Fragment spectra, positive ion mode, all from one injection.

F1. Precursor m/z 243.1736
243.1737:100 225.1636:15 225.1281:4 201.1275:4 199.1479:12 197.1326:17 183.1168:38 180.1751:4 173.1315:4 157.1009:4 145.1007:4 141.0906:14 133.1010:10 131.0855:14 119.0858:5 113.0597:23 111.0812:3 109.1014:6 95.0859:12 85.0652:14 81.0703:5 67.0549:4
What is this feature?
The ion is C17H23O+. tR 8.8 min.
Fragment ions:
- 243.1737 precursor
- 225.1636 C17H21+ (loss of H2O)
- 201.1275 C14H17O+ (loss of C3H6)
- 199.1479 C15H19+ (loss of C2H4O)
- 197.1326 C15H17+ (loss of C2H6O)
- 183.1168 C14H15+ (loss of C3H8O)
- 173.1315 C13H17+ (loss of C4H6O)
- 157.1009 C12H13+ (loss of C5H10O)
- 145.1007 C11H13+ (loss of C6H10O)
- 133.1010 C10H13+
- 131.0855 C10H11+
- 119.0858 C9H11+
- 111.0812 C7H11O+
- 109.1014 C8H13+
- 95.0859 C7H11+
- 85.0652 C5H9O+
- 81.0703 C6H9+
- 67.0549 C5H7+

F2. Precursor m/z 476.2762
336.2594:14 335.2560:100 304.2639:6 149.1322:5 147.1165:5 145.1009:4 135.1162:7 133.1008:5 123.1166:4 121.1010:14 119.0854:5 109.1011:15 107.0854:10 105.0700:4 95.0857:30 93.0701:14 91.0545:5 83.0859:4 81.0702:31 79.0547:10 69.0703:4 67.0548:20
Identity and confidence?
LPE 18:3, C23H42NO7P, [M+H]+; lysophosphatidylethanolamine by its class-specific fragments. tR 8.8 min.
Fragment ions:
- 304.2639 C20H34NO+
- 149.1322 C11H17+
- 147.1165 C11H15+
- 135.1162 C10H15+
- 133.1008 C10H13+
- 121.1010 C9H13+
- 119.0854 C9H11+
- 109.1011 C8H13+
- 107.0854 C8H11+
- 95.0857 C7H11+
- 93.0701 C7H9+
- 91.0545 C7H7+
- 83.0859 C6H11+
- 81.0702 C6H9+
- 79.0547 C6H7+
- 67.0548 C5H7+

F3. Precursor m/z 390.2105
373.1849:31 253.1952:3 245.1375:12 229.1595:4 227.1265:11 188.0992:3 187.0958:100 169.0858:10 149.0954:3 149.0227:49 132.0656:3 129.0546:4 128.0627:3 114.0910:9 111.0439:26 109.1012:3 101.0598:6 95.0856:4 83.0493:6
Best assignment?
The ion is C18H32NO8+. tR 8.9 min.
Fragment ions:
- 373.1849 C18H29O8+ (loss of NH3)
- 245.1375 C12H21O5+
- 187.0958 C9H15O4+
- 169.0858 C9H13O3+
- 149.0227 C8H5O3+
- 111.0439 C6H7O2+
- 101.0598 C5H9O2+
- 95.0856 C7H11+
- 83.0493 C5H7O+

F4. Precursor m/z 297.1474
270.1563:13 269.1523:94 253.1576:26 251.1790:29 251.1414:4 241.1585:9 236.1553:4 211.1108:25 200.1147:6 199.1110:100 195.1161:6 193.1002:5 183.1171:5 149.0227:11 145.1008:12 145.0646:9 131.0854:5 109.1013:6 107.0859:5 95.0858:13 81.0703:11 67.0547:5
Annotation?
The ion is C19H21O3+. tR 8.9 min.
Fragment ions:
- 269.1523 C18H21O2+ (loss of CO)
- 253.1576 C18H21O+ (loss of CO2)
- 241.1585 C17H21O+ (loss of C2O2)
- 211.1108 C15H15O+ (loss of C4H6O2)
- 199.1110 C14H15O+ (loss of C5H6O2)
- 195.1161 C15H15+
- 193.1002 C15H13+
- 183.1171 C14H15+
- 149.0227 C8H5O3+
- 145.1008 C11H13+
- 145.0646 C10H9O+
- 131.0854 C10H11+
- 109.1013 C8H13+
- 107.0859 C8H11+
- 95.0858 C7H11+
- 81.0703 C6H9+
- 67.0547 C5H7+

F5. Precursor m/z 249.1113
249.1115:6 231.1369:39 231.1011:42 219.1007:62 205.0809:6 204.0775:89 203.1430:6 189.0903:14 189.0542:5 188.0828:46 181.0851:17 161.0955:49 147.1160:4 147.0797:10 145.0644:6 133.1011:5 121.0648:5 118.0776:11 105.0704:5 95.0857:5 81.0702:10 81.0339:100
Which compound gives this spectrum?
C14H17O4+; most likely C14H16O4 as [M+H]+. No structure assigned. tR 8.8 min.
Fragment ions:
- 249.1115 precursor
- 231.1011 C14H15O3+ (loss of H2O)
- 219.1007 C13H15O3+ (loss of CH2O)
- 204.0775 C12H12O3+•
- 189.0903 C12H13O2+ (loss of C2H4O2)
- 189.0542 C11H9O3+ (loss of C3H8O)
- 188.0828 C12H12O2+•
- 181.0851 C10H13O3+ (loss of C4H4O)
- 161.0955 C11H13O+ (loss of C3H4O3)
- 147.1160 C11H15+
- 147.0797 C10H11O+
- 145.0644 C10H9O+
- 133.1011 C10H13+
- 121.0648 C8H9O+
- 118.0776 C9H10+•
- 105.0704 C8H9+
- 95.0857 C7H11+
- 81.0702 C6H9+
- 81.0339 C5H5O+

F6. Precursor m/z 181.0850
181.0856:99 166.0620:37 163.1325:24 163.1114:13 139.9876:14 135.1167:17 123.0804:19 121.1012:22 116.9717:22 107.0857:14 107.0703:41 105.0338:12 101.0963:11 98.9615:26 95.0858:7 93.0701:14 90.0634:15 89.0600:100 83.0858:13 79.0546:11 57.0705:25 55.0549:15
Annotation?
The ion is C10H13O3+. May be an in-source fragment of F5. tR 8.8 min.
Fragment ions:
- 181.0856 precursor
- 166.0620 C9H10O3+•
- 123.0804 C8H11O+ (loss of C2H2O2)
- 107.0857 C8H11+ (loss of C2H2O3)
- 105.0338 C7H5O+ (loss of C3H8O2)
- 95.0858 C7H11+ (loss of C3H2O3)
- 93.0701 C7H9+ (loss of C3H4O3)
- 89.0600 C4H9O2+ (loss of C6H4O)
- 83.0858 C6H11+ (loss of C4H2O3)
- 79.0546 C6H7+
- 57.0705 C4H9+
- 55.0549 C4H7+

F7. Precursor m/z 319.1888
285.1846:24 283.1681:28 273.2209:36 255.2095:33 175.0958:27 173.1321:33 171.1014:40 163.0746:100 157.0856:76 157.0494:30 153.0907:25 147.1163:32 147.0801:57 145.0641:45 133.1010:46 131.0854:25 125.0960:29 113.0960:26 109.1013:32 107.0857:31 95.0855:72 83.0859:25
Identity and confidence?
The ion is C19H27O4+. tR 8.9 min.
Fragment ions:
- 283.1681 C19H23O2+ (loss of 2 H2O)
- 175.0958 C8H15O4+
- 173.1321 C13H17+
- 171.1014 C9H15O3+
- 163.0746 C10H11O2+
- 157.0856 C8H13O3+
- 157.0494 C7H9O4+
- 153.0907 C9H13O2+
- 147.1163 C11H15+
- 147.0801 C10H11O+
- 145.0641 C10H9O+
- 133.1010 C10H13+
- 131.0854 C10H11+
- 125.0960 C8H13O+
- 113.0960 C7H13O+
- 109.1013 C8H13+
- 107.0857 C8H11+
- 95.0855 C7H11+
- 83.0859 C6H11+

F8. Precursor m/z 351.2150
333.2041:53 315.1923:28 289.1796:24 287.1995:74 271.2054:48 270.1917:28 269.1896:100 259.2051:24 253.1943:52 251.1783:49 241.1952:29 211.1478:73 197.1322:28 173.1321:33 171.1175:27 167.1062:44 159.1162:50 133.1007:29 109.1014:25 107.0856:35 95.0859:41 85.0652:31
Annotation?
The ion is C20H31O5+. tR 8.9 min.
Fragment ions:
- 289.1796 C18H25O3+ (loss of C2H6O2)
- 287.1995 C19H27O2+ (loss of CH2O2 + H2O)
- 271.2054 C19H27O+ (loss of CH4O4)
- 269.1896 C19H25O+ (loss of CH6O4)
- 259.2051 C18H27O+ (loss of C2H4O4)
- 253.1943 C19H25+ (loss of CH6O5)
- 251.1783 C19H23+
- 241.1952 C18H25+
- 173.1321 C13H17+
- 171.1175 C13H15+
- 167.1062 C10H15O2+
- 159.1162 C12H15+
- 133.1007 C10H13+
- 109.1014 C8H13+
- 107.0856 C8H11+
- 95.0859 C7H11+
- 85.0652 C5H9O+

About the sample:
The study covers: Bacteria, Fungi
Instrument: Q Exactive Plus
Sample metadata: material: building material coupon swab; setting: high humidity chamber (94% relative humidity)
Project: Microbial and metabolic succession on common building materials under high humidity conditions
